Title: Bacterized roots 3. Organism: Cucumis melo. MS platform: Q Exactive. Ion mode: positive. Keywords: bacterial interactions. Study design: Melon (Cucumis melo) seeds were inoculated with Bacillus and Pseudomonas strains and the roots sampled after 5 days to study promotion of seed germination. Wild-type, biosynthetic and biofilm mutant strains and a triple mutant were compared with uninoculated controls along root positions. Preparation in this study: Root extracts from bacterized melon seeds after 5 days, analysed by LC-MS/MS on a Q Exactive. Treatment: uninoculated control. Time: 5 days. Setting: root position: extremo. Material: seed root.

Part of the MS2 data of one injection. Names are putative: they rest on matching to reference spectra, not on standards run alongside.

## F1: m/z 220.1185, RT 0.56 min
strong (>30%): 90.055 [C3H8NO2+] 184.097 [C9H14NO3+ loss of 2 H2O] 202.108 [C9H16NO4+ loss of H2O] 220.118 [precursor]
medium (5-30%): 85.065 [C5H9O+] 98.024 [C4H4NO2+] 103.076 [C5H11O2+ (piece *C(O)C(C)(C)CO)] 116.034 [C4H6NO3+ (piece *C(=O)NCCC(=O)O)] 124.076 [C7H10NO+ loss of C2H8O4] 142.087 [C7H12NO2+ loss of C2H6O3]
weak (<5%): 86.097 [C5H12N+] 95.049 [C6H7O+] 95.060 100.040 [C4H6NO2+] 113.060 [C6H9O2+] 156.102 [C8H14NO2+ loss of CH2O2 + H2O] 160.097 [C7H14NO3+ (piece *CNC(=O)C(O)C(C)(C)CO)] 166.086 [C9H12NO2+ loss of 3 H2O] 174.113 [C8H16NO3+ loss of CH2O2] 176.119
Result: Putatively pantothenic acid (C9H17NO5, [M+H]+): CC(C)(CO)C(O)C(=O)NCCC(=O)O

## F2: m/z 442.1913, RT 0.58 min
strong (>30%): 131.070 [C6H11O3+]
medium (5-30%): 85.029 [C4H5O2+] 95.049 [C6H7O+] 97.029 [C5H5O2+] 113.060 [C6H9O2+] 127.039 [C6H7O3+] 145.050 [C6H9O4+] 293.124 [C12H21O8+]
weak (<5%): 133.050 163.060 [C6H11O5+]
Result: Ion C17H32NO12+, likely [M+NH4]+ of C17H28O12; structure open. (p = 0.99)

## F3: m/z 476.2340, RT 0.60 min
strong (>30%): 85.029 [C4H5O2+] 135.102 [C6H15O3+]
medium (5-30%): 89.060 [C4H9O2+] 97.029 [C5H5O2+] 117.091 [C6H13O2+] 127.039 [C6H7O3+] 131.049 [C9H7O+] 145.049 [C6H9O4+]
weak (<5%): 99.044 109.029 163.060 163.075 [C10H11O2+] 293.101
Result: Ion C18H38NO13+; neutral C18H34O13, RDBE 2; structure open.

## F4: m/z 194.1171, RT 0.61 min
strong (>30%): 135.044 [C8H7O2+ loss of C3H9N] 194.118 [precursor]
medium (5-30%): 91.054 [C7H7+] 188.925
weak (<5%): 102.055 [C4H8NO2+ loss of C7H8] 107.049 [C7H7O+ loss of C4H9NO] 170.914 170.973
Result: Composition C11H16NO2+; not identified further. (p = 1.00).
Chance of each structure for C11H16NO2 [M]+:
  benzyl-(carboxymethyl)-dimethylazanium, C[N+](C)(CC(=O)O)Cc1ccccc1 0.06
  (4-carboxyphenyl)methyl-trimethylazanium, C[N+](C)(C)Cc1ccc(C(=O)O)cc1 0.04
  something else 0.90

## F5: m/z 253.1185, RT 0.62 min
strong (>30%): 107.049 [C7H7O+] 130.050 [C5H8NO3+]
medium (5-30%): 84.045 [C4H6NO+] 147.077 [C5H11N2O3+] 253.118 [precursor]
weak (<5%): 101.071 236.092
Result: Ion C12H17N2O4+, likely [M+H]+ of C12H16N2O4; structure open. Class: Carboxylic acids and derivatives. (p = 0.99).
Chance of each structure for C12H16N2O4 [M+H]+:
  NC(CCC(=O)NCc1ccc(O)cc1)C(=O)O 0.42
  NC(CCC(=O)NCc1ccccc1O)C(=O)O 0.07
  something else 0.51

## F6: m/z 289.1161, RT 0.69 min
strong (>30%): 152.032 [C5H7NNaO3+] 244.094 [C12H15NNaO3+ loss of CH3NO] 271.106 [C13H16N2NaO3+ loss of H2O] 289.116 [precursor]
medium (5-30%): 127.039 [C6H7O3+] 160.073 [C8H11NNaO+] 176.116 272.090 [C13H15NNaO4+ loss of NH3]
Result: Ion C13H18N2NaO4+, likely [M+Na]+ of C13H18N2O4; structure open. (p = 0.97).
Chance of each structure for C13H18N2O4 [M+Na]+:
  gamma-glutamyltyramine, NC(CCC(=O)NCCc1ccc(O)cc1)C(=O)O 0.16
  N5-(4-methoxybenzyl)glutamine, COc1ccc(CNC(=O)CCC(N)C(=O)O)cc1 0.04
  something else 0.80

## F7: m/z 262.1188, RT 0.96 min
strong (>30%): 107.049 [C7H7O+] 156.077 [C6H10N3O2+]
medium (5-30%): 88.039 [C3H6NO2+] 110.071 [C5H8N3+]
Result: Ion C13H16N3O3+, likely [M+H]+ of C13H15N3O3; structure open. Class: Carboxylic acids and derivatives. (p = 0.99)

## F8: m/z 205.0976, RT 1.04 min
strong (>30%): 146.060 [C9H8NO+ loss of C2H5NO] 188.071 [C11H10NO2+ loss of NH3]
medium (5-30%): 118.065 [C8H8N+ loss of C3H5NO2] 144.081 [C10H10N+ loss of CH3NO2] 159.092 [C10H11N2+ loss of CH2O2]
weak (<5%): 132.081 [C9H10N+ loss of C2H3NO2] 170.060 [C11H8NO+ loss of H2O + NH3]
Result: Tryptophan, C11H12N2O2, [M+H]+, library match (level 2). SMILES c12ccccc1[nH]cc2CC(N)C(=O)O The spectrum does not separate it from O=C(O)CNCc1c[nH]c2ccccc12.

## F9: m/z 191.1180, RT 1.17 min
strong (>30%): 84.045 [C4H6NO+] 91.054 [C7H7+] 108.081 [C7H10N+ loss of C4H5NO]
medium (5-30%): 148.112 [C10H14N+ loss of HNCO]
weak (<5%): 116.966 191.119 [precursor]
Result: Ion C11H15N2O+, likely [M+H]+ of C11H14N2O; structure open. (p = 0.98)

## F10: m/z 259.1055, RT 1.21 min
strong (>30%): 152.032 [C5H7NNaO3+] 214.084 [C11H13NNaO2+ loss of CH3NO] 241.095 [C12H14N2NaO2+ loss of H2O] 259.105 [precursor]
medium (5-30%): 242.079 [C12H13NNaO3+ loss of NH3]
weak (<5%): 130.062
Result: Ion C12H16N2NaO3+, likely [M+Na]+ of C12H16N2O3; structure open. (p = 0.99).
Chance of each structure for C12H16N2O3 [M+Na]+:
  2-amino-5-(benzylamino)-5-oxopentanoic acid, NC(CCC(=O)NCc1ccccc1)C(=O)O (in silico) 0.13
  2-amino-5-(4-methylanilino)-5-oxopentanoic acid, Cc1ccc(NC(=O)CCC(N)C(=O)O)cc1 0.12
  something else 0.75

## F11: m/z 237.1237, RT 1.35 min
strong (>30%): 91.054 [C7H7+] 108.081 [C7H10N+] 220.097 [C12H14NO3+ loss of NH3]
medium (5-30%): 84.045 [C4H6NO+] 130.050 [C5H8NO3+] 191.118 [C11H15N2O+ loss of CH2O2] 237.124 [precursor]
Result: Ion C12H17N2O3+, likely [M+H]+ of C12H16N2O3; structure open. (p = 0.99).
Chance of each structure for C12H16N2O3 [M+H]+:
  2-amino-5-(benzylamino)-5-oxopentanoic acid, NC(CCC(=O)NCc1ccccc1)C(=O)O (in silico) 0.22
  something else 0.78

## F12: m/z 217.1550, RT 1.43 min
strong (>30%): 84.045 [C4H6NO+] 88.112 [C5H14N+] 130.050 [C5H8NO3+ loss of C5H13N] 200.128 [C10H18NO3+ loss of NH3]
medium (5-30%): 86.097 [C5H12N+] 171.149 [C9H19N2O+ loss of CH2O2] 217.155 [precursor]
Result: Ion C10H21N2O3+, likely [M+H]+ of C10H20N2O3; structure open. (p = 0.99).
Chance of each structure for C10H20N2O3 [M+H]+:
  2-amino-5-oxo-5-(pentylamino)pentanoic acid, CCCCCNC(=O)CCC(N)C(=O)O 0.17
  CC(C)CCNC(=O)CCC(N)C(=O)O (in silico) 0.08
  2-amino-5-(2-methylbutylamino)-5-oxopentanoic acid, CCC(C)CNC(=O)CCC(N)C(=O)O (in silico) 0.05
  something else 0.70

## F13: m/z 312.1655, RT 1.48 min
strong (>30%): 85.029 [C4H5O2+] 127.039 [C6H7O3+] 145.050 [C6H9O4+]
medium (5-30%): 87.081 [C5H11O+] 91.039 [C3H7O3+] 97.029 [C5H5O2+] 99.044 [C5H7O2+] 109.028 [C6H5O2+] 133.086 [C6H13O3+] 163.060 [C6H11O5+]
weak (<5%): 81.034
Result: Ion C12H26NO8+, likely [M+NH4]+ of C12H22O8; structure open. (p = 1.00)

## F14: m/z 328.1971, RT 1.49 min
strong (>30%): 149.117 [C7H17O3+]
medium (5-30%): 85.029 [C4H5O2+] 117.091 [C6H13O2+] 131.107 [C7H15O2+]
weak (<5%): 97.029 127.039 145.050
Result: Ion C13H30NO8+, likely [M+NH4]+ of C13H26O8; structure open. (p = 0.99)

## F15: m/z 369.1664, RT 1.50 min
strong (>30%): 107.049 [C7H7O+]
medium (5-30%): 84.045 [C4H6NO+] 130.050 [C5H8NO3+] 352.139 [C17H22NO7+ loss of NH3] 369.165 [precursor]
Result: Best ion formula, uncertain: C17H25N2O7+. (p = 0.71)

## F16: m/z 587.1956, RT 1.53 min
strong (>30%): 107.049 [C7H7O+] 203.053 [C6H12NaO6+] 319.100 [C11H20NaO9+] 587.195 [precursor]
medium (5-30%): 157.047 [C5H10NaO4+]
weak (<5%): 185.043 481.153
Result: Ion C24H36NaO15+, likely [M+Na]+ of C24H36O15; structure open. Class: Fatty Acyls. (p = 0.97).
Chance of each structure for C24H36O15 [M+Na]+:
  CC(C)(OC1OC(CO)C(O)C(O)C1O)C(O)C(=O)OCc1ccc(OC2OC(CO)C(O)C(O)C2O)cc1 0.45
  CC(C)(O)C(OC1OC(CO)C(O)C(O)C1O)C(=O)OCc1ccc(OC2OC(CO)C(O)C(O)C2O)cc1 (in silico) 0.03
  something else 0.52

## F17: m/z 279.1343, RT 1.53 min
strong (>30%): 133.065 [C9H9O+]
medium (5-30%): 84.045 [C4H6NO+] 105.070 [C8H9+] 130.050 [C5H8NO3+] 147.077 [C5H11N2O3+] 149.074
weak (<5%): 102.037 131.064 132.048 261.127 279.134 [precursor]
Result: Ion C14H19N2O4+, likely [M+H]+ of C14H18N2O4; structure open. Class: Carboxylic acids and derivatives. (p = 0.98).
Chance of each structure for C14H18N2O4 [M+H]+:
  NC(=O)CCC(NCC=Cc1ccc(O)cc1)C(=O)O (in silico) 0.08
  NC(CCC(=O)NC1CCOc2ccccc21)C(=O)O (in silico) 0.05
  something else 0.87

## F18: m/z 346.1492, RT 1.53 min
strong (>30%): 85.029 [C4H5O2+] 107.049 [C7H7O+] 127.039 [C6H7O3+] 145.049 [C6H9O4+] 149.060 [C9H9O2+]
medium (5-30%): 97.028 [C5H5O2+] 109.029 [C6H5O2+] 121.065 [C8H9O+] 163.060 [C6H11O5+] 167.070 [C9H11O3+] 173.059 [C11H9O2+] 180.087 [C6H14NO5+] 215.070 [C13H11O3+] 233.080 [C13H13O4+] 257.082 [C15H13O4+ loss of H11NO4] 346.154 [precursor]
weak (<5%): 91.929 120.960 129.111 140.164 163.077
Result: Composition C15H24NO8+; not identified further. Class: Organooxygen compounds. (p = 1.00)

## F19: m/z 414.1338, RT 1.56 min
strong (>30%): 76.022 [C2H6NS+] 107.049 [C7H7O+] 162.022 [C5H8NO3S+] 179.049
medium (5-30%): 116.017 [C4H6NOS+] 130.050 [C5H8NO3+] 144.012 [C5H6NO2S+] 182.064 [C9H12NOS+] 233.059 308.091 [C10H18N3O6S+]
weak (<5%): 84.045 142.032 170.027 215.049 245.059 285.090 [C12H17N2O4S+] 291.065
Result: Composition C17H24N3O7S+; not identified further. (p = 1.00)

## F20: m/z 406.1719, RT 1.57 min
strong (>30%): 85.029 [C4H5O2+] 97.029 [C5H5O2+] 115.039 [C5H7O3+] 127.039 [C6H7O3+] 133.050 [C5H9O4+] 145.050 [C6H9O4+] 406.178
medium (5-30%): 87.044 [C4H7O2+] 150.076 [C5H12NO4+] 163.061 [C6H11O5+] 241.070 [C11H13O6+] 259.081 [C11H15O7+]
weak (<5%): 81.034 91.039 103.039 109.028 [C6H5O2+] 180.087 193.050 199.060 [C9H11O5+] 223.061 [C11H11O5+] 272.119 295.104
Result: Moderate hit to Phenyl 6-O-[(2R,3R,4R)-3,4-dihydroxy-4-(hydroxymethyl)tetrahydro-2-furanyl]-beta-D-glucopyranoside, OCC1(O)COC(OCC2OC(Oc3ccccc3)C(O)C(O)C2O)C1O; C17H24O10 as [M+NH4]+. The formula is firmer than the structure.

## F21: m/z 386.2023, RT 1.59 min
strong (>30%): 85.029 [C4H5O2+] 97.029 [C5H5O2+] 115.039 [C5H7O3+] 127.039 [C6H7O3+] 133.050 [C5H9O4+] 145.050 [C6H9O4+]
medium (5-30%): 91.039 [C3H7O3+] 163.060 [C6H11O5+] 259.082
weak (<5%): 109.029 [C6H5O2+] 223.061 237.133 241.071 291.349 295.103
Result: Ion C15H32NO10+, likely [M+NH4]+ of C15H28O10; structure open. (p = 1.00).
Chance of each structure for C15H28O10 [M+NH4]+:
  CCCCOC1OC(COC2OCC(O)C(O)C2O)C(O)C(O)C1O (in silico) 0.07
  CCC(C)OC1OC(COC2OCC(O)C(O)C2O)C(O)C(O)C1O (in silico) 0.05
  CC(C)COC1OC(COC2OCC(O)C(O)C2O)C(O)C(O)C1O (in silico) 0.04
  something else 0.84

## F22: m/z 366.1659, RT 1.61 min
strong (>30%): 91.054 [C7H7+] 108.081 [C7H10N+] 220.097 [C12H14NO3+] 237.124 [C12H17N2O3+]
medium (5-30%): 84.045 [C4H6NO+] 130.050 [C5H8NO3+] 191.118 [C11H15N2O+] 366.166 [precursor]
weak (<5%): 174.091 237.147 241.081
Result: Ion C17H24N3O6+, likely [M+H]+ of C17H23N3O6; structure open. (p = 0.99).
Chance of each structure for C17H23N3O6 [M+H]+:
  NC(CCC(=O)NC(CCC(=O)NCc1ccccc1)C(=O)O)C(=O)O (in silico) 0.23
  something else 0.77

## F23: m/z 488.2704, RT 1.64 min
strong (>30%): 149.117 [C7H17O3+] 488.270 [precursor]
medium (5-30%): 85.029 [C4H5O2+] 107.049 [C7H7O+] 131.107 [C7H15O2+] 145.050 [C6H9O4+] 193.002 219.018 277.022 278.026 295.032 296.037 384.069
weak (<5%): 97.029 [C5H5O2+] 108.052 117.091 [C6H13O2+] 127.039 133.049 237.029 332.304 383.068 405.682
Result: Composition C20H42NO12+; not identified further. (p = 0.92)

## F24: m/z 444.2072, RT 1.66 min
strong (>30%): 85.029 [C4H5O2+] 133.086 [C6H13O3+]
medium (5-30%): 97.029 [C5H5O2+] 115.039 [C5H7O3+] 115.076 [C6H11O2+] 127.039 [C6H7O3+] 133.050 [C5H9O4+] 145.050 [C6H9O4+]
weak (<5%): 87.044 121.156 163.060
Result: Ion C17H34NO12+, likely [M+NH4]+ of C17H30O12; structure open. (p = 0.99)

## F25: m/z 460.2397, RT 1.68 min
strong (>30%): 149.117 [C7H17O3+]
medium (5-30%): 85.029 [C4H5O2+] 97.029 [C5H5O2+] 115.039 [C5H7O3+] 117.091 [C6H13O2+] 127.039 [C6H7O3+] 131.107 [C7H15O2+] 133.050 [C5H9O4+] 145.050 [C6H9O4+]
weak (<5%): 109.029 212.092 447.344
Result: Ion C18H38NO12+, likely [M+NH4]+ of C18H34O12; structure open. (p = 0.96)
